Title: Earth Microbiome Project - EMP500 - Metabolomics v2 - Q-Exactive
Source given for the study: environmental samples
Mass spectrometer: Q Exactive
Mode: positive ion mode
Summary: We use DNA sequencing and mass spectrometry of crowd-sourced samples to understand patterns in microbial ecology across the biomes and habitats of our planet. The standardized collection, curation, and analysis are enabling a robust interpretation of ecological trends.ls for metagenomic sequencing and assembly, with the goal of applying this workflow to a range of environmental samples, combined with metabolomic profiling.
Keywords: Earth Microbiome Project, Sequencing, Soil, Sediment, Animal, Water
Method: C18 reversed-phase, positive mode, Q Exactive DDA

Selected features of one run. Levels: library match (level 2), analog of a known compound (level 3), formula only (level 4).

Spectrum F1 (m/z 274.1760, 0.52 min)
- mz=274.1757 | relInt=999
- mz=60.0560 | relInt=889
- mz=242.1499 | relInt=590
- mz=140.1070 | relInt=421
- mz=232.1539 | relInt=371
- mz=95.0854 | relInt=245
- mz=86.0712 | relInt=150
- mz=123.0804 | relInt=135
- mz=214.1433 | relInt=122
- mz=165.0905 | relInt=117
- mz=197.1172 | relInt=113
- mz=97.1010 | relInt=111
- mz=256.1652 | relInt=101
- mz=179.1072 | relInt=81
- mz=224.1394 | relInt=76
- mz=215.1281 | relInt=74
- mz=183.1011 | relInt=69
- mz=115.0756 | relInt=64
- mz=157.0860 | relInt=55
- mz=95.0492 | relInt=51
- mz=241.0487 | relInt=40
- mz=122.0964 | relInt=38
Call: C12H24N3O4+; most likely C12H23N3O4 as [M+H]+. No structure assigned.
Peak formulas, by exact mass: 274.1757 precursor; 256.1652 C12H22N3O3+ (loss of H2O); 242.1499 C11H20N3O3+ (loss of CH4O); 232.1539 C11H22NO4+ (loss of CH2N2); 224.1394 C11H18N3O2+ (loss of CH6O2); 215.1281 C11H19O4+ (loss of CH5N3); 214.1433 C11H20NO3+ (loss of CH4N2O); 197.1172 C11H17O3+ (loss of CH7N3O); 183.1011 C10H15O3+ (loss of C2H9N3O); 179.1072 C11H15O2+ (loss of CH9N3O2); 165.0905 C10H13O2+; 157.0860 C8H13O3+; 140.1070 C8H14NO+; 123.0804 C8H11O+; 122.0964 C8H12N+; 115.0756 C6H11O2+; 97.1010 C7H13+; 95.0854 C7H11+; 95.0492 C6H7O+; 86.0712 C3H8N3+

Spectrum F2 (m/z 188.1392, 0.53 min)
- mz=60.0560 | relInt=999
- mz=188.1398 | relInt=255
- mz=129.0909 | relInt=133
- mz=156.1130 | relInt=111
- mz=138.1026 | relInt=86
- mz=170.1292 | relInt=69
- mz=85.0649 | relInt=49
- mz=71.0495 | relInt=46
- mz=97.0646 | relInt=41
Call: C8H18N3O2+; most likely C8H17N3O2 as [M+H]+. No structure assigned.
Peak formulas, by exact mass: 188.1398 precursor; 170.1292 C8H16N3O+ (loss of H2O); 156.1130 C7H14N3O+ (loss of CH4O); 138.1026 C7H12N3+ (loss of CH6O2); 129.0909 C7H13O2+ (loss of CH5N3); 97.0646 C6H9O+ (loss of C2H9N3O); 85.0649 C5H9O+; 71.0495 C4H7O+

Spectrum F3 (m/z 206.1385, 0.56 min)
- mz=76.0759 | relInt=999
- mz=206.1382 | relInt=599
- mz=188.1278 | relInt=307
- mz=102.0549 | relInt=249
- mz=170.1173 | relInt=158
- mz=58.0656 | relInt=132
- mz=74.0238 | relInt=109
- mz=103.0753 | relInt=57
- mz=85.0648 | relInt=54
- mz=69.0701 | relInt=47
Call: [M+H]+, C9H19NO4, C(O)CCNC(=O)C(O)C(C)(C)CO, Dexpanthenol [level 2].
Peak formulas, by exact mass: 206.1382 precursor; 188.1278 C9H18NO3+ (loss of H2O); 170.1173 C9H16NO2+ (loss of 2 H2O); 103.0753 C5H11O2+ from *C(O)C(C)(C)CO; 102.0549 C4H8NO2+ from *C(=O)NCCCO; 85.0648 C5H9O+; 76.0759 C3H10NO+; 74.0238 C2H4NO2+; 69.0701 C5H9+; 58.0656 C3H8N+

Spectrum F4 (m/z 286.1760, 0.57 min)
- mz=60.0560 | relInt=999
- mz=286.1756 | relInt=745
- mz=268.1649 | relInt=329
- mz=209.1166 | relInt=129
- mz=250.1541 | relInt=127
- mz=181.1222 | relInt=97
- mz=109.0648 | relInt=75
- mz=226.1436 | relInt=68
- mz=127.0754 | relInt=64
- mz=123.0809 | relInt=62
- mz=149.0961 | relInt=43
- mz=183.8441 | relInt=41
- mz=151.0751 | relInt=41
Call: Ion formula probably C13H24N3O4+.
Peak formulas, by exact mass: 286.1756 precursor; 268.1649 C13H22N3O3+ (loss of H2O); 250.1541 C13H20N3O2+ (loss of 2 H2O); 226.1436 C12H20NO3+ (loss of CH4N2O); 209.1166 C12H17O3+ (loss of CH7N3O); 181.1222 C11H17O2+; 151.0751 C9H11O2+; 149.0961 C10H13O+; 127.0754 C7H11O2+; 123.0809 C8H11O+; 109.0648 C7H9O+

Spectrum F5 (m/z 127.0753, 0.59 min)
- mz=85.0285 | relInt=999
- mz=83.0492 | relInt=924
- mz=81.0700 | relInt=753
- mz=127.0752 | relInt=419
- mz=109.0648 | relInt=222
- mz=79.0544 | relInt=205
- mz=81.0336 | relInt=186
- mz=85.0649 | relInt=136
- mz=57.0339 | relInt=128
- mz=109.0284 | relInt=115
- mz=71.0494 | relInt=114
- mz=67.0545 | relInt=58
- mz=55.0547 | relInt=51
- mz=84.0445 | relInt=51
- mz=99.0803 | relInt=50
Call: C7H11O2+; most likely C7H10O2 as [M+H]+. No structure assigned.
Structure candidates for C7H10O2 [M+H]+, most likely first: 2-oxohept-3-enal, CCCC=CC(=O)C=O (0.08); 5-propylfuran-3-one, CCCC1=CC(=O)CO1 (0.06); 2-propylbut-2-enedial, CCCC(C=O)=CC=O (0.04); 4-oxohept-2-enal, CCCC(=O)C=CC=O (0.04); other (0.78)
Peak formulas, by exact mass: 127.0752 precursor; 109.0648 C7H9O+ (loss of H2O); 99.0803 C6H11O+ (loss of CO); 85.0649 C5H9O+ (loss of C2H2O); 85.0285 C4H5O2+ (loss of C3H6); 83.0492 C5H7O+ (loss of C2H4O); 81.0700 C6H9+ (loss of CH2O2); 81.0336 C5H5O+ (loss of C2H6O); 79.0544 C6H7+ (loss of CH4O2); 71.0494 C4H7O+ (loss of C3H4O); 67.0545 C5H7+ (loss of C2H4O2); 57.0339 C3H5O+ (loss of C4H6O); 55.0547 C4H7+ (loss of C3H4O2)

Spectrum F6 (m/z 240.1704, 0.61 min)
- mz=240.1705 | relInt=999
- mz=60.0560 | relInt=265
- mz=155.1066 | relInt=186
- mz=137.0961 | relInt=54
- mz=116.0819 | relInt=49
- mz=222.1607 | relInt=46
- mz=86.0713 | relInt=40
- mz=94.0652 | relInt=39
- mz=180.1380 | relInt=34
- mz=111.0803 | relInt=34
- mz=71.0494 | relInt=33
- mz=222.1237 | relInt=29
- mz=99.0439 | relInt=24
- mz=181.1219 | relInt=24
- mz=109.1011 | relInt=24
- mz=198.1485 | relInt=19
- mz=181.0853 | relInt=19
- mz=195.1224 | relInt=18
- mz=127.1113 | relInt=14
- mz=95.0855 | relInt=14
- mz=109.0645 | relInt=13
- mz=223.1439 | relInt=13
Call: Composition C12H22N3O2+; not identified further.
Peak formulas, by exact mass: 240.1705 precursor; 223.1439 C12H19N2O2+ (loss of NH3); 222.1607 C12H20N3O+ (loss of H2O); 198.1485 C11H20NO2+ (loss of CH2N2); 181.1219 C11H17O2+ (loss of CH5N3); 180.1380 C11H18NO+ (loss of CH4N2O); 155.1066 C9H15O2+ (loss of C3H7N3); 137.0961 C9H13O+; 127.1113 C8H15O+; 116.0819 C4H10N3O+; 111.0803 C7H11O+; 109.1011 C8H13+; 109.0645 C7H9O+; 99.0439 C5H7O2+; 95.0855 C7H11+; 94.0652 C6H8N+; 86.0713 C3H8N3+; 71.0494 C4H7O+

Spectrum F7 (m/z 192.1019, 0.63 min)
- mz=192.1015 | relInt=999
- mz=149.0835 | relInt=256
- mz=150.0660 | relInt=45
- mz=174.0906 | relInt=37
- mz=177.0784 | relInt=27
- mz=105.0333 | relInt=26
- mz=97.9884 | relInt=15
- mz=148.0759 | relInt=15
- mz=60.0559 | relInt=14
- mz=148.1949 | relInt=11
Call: Composition C11H14NO2+; not identified further.
Peak formulas, by exact mass: 192.1015 precursor; 177.0784 C10H11NO2+•; 174.0906 C11H12NO+ (loss of H2O); 149.0835 C9H11NO+•; 148.0759 C9H10NO+ (loss of C2H4O); 105.0333 C7H5O+ (loss of C4H9NO)

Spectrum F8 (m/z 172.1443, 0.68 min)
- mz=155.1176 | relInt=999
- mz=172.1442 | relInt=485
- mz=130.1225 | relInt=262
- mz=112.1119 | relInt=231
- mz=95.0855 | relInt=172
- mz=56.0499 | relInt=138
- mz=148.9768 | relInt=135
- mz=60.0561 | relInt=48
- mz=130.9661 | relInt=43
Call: Composition C8H18N3O+; not identified further.
Peak formulas, by exact mass: 172.1442 precursor; 155.1176 C8H15N2O+ (loss of NH3); 130.1225 C7H16NO+ (loss of CH2N2); 112.1119 C7H14N+ (loss of CH4N2O); 95.0855 C7H11+ (loss of CH7N3O); 56.0499 C3H6N+

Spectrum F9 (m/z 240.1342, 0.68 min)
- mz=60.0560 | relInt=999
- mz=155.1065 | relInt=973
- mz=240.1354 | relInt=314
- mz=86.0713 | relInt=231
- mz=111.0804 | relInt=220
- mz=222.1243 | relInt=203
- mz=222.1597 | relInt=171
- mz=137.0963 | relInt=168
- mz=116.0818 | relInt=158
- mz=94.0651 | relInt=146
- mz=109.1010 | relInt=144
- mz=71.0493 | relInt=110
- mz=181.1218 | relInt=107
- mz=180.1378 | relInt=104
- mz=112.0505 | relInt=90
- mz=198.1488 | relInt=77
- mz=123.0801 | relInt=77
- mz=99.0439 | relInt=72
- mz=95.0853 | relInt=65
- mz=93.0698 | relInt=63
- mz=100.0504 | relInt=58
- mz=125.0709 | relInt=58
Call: C11H18N3O3+; most likely C11H17N3O3 as [M+H]+. No structure assigned.
Peak formulas, by exact mass: 240.1354 precursor; 222.1243 C11H16N3O2+ (loss of H2O); 155.1065 C9H15O2+ (loss of C2H3N3O); 137.0963 C9H13O+; 125.0709 C6H9N2O+; 123.0801 C8H11O+; 116.0818 C4H10N3O+; 112.0505 C4H6N3O+; 111.0804 C7H11O+; 109.1010 C8H13+; 100.0504 C3H6N3O+; 99.0439 C5H7O2+; 95.0853 C7H11+; 94.0651 C6H8N+; 93.0698 C7H9+; 86.0713 C3H8N3+; 71.0493 C4H7O+

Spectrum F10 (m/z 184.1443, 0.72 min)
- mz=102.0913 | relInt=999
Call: Composition C9H18N3O+; not identified further.
Peak formulas, by exact mass: 102.0913 C5H12NO+ (loss of C4H6N2)

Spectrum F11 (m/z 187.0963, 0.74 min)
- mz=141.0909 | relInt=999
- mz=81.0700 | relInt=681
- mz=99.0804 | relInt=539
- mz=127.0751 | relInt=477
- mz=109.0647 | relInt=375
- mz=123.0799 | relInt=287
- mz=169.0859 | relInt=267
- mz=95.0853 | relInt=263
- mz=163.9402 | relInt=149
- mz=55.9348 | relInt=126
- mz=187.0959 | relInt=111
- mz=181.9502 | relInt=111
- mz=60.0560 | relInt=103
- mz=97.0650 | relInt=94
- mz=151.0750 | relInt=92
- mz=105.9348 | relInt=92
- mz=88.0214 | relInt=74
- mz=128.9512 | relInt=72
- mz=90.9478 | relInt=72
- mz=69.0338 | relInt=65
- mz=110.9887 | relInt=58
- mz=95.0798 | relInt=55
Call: C9H15O4+; most likely C9H14O4 as [M+H]+. No structure assigned.
Peak formulas, by exact mass: 187.0959 precursor; 169.0859 C9H13O3+ (loss of H2O); 151.0750 C9H11O2+ (loss of 2 H2O); 141.0909 C8H13O2+ (loss of CH2O2); 127.0751 C7H11O2+ (loss of C2H4O2); 123.0799 C8H11O+ (loss of CH2O2 + H2O); 109.0647 C7H9O+ (loss of C2H6O3); 99.0804 C6H11O+ (loss of C3H4O3); 97.0650 C6H9O+ (loss of C3H6O3); 95.0853 C7H11+ (loss of C2H4O4); 81.0700 C6H9+; 69.0338 C4H5O+

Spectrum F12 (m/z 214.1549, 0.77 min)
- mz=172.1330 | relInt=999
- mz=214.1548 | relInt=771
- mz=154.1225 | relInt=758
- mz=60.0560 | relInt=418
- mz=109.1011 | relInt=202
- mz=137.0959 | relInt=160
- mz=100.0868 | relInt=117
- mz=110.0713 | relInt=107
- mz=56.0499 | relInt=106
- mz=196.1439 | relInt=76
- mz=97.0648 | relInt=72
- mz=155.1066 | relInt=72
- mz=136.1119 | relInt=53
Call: Composition C10H20N3O2+; not identified further.
Peak formulas, by exact mass: 214.1548 precursor; 196.1439 C10H18N3O+ (loss of H2O); 172.1330 C9H18NO2+ (loss of CH2N2); 155.1066 C9H15O2+ (loss of CH5N3); 154.1225 C9H16NO+ (loss of CH4N2O); 137.0959 C9H13O+ (loss of CH7N3O); 136.1119 C9H14N+ (loss of CH6N2O2); 110.0713 C5H8N3+; 109.1011 C8H13+; 100.0868 C4H10N3+; 97.0648 C6H9O+; 56.0499 C3H6N+
